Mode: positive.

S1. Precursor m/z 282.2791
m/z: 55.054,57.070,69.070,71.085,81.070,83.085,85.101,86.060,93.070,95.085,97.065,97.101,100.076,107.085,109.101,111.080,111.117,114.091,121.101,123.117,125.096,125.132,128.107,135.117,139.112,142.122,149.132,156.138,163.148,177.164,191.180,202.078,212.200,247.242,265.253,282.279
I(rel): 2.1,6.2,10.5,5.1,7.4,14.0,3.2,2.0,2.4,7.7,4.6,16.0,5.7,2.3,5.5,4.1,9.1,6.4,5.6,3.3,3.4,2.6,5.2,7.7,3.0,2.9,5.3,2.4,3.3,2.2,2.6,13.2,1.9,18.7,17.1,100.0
The ion is C18H36NO+. Class: Fatty Acyls. May be an in-source fragment. Observed at 673 s.

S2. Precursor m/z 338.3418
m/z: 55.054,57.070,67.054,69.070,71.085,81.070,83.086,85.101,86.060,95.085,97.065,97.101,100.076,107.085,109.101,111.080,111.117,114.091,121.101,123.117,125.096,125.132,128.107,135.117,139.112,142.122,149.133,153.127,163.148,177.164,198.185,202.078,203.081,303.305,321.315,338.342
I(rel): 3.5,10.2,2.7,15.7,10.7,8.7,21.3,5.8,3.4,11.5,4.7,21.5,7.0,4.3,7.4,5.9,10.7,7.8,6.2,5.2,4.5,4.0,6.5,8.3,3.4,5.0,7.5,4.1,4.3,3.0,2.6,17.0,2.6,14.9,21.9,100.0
Assigned ions: 321.315 C22H41O+, 97.101 C7H13+, 83.086 C6H11+. The ion is C22H44NO+. Class: Fatty Acyls. Observed at 691 s.

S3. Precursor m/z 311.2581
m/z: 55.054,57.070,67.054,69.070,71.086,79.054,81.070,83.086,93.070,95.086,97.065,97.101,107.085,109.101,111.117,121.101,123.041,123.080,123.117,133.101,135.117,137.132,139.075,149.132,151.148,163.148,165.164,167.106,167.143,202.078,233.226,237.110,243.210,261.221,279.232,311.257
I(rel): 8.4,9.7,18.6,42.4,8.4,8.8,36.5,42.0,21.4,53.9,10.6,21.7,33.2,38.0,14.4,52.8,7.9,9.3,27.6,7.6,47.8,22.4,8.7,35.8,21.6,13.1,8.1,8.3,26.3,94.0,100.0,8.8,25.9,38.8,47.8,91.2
The ion is C19H35O3+. Observed at 664 s.

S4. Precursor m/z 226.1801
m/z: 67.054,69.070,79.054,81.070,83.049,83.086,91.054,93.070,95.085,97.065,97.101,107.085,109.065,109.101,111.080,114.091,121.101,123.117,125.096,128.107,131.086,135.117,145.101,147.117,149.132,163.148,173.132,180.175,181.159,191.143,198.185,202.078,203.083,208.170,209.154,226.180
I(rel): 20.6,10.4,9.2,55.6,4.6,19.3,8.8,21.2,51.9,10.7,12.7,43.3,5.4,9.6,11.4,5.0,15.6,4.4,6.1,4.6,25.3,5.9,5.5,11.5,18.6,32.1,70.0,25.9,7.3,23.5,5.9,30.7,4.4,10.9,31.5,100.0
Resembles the [M+H-H2O]+ spectrum of Brassylic acid (O=C(O)CCCCCCCCCCCC(=O)O, m/z 227.1642); the precursor differs by +HN -O. 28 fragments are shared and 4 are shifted. Ion formula C13H24NO2+. Likely change: O replaced by NH (such as acid to amide). Treat the relationship as a lead only. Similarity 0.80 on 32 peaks. Observed at 681 s.

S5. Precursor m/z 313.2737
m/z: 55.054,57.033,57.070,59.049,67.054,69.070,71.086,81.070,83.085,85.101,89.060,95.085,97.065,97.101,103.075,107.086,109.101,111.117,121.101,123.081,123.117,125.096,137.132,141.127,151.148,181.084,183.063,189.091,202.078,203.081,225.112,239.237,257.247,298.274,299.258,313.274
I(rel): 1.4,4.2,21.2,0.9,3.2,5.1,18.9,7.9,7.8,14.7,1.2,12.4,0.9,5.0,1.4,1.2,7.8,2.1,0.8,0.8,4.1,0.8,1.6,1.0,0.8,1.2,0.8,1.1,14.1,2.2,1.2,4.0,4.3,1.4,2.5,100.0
The ion is C19H37O3+. Observed at 671 s.

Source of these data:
Listed for the study as a whole: Synechococcus, environmental samples
Acquired on: Orbitrap Exploris 480
Preparation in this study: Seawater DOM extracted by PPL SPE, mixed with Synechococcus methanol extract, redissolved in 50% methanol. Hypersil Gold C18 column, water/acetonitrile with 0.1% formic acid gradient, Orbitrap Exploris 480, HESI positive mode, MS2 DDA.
This injection: material: algal extract only; method: Pos mode, MS2, Orbitrap Exploris 480, C18
Title: DOM Interlab Ring Trial LCMS - Lab 26
Repository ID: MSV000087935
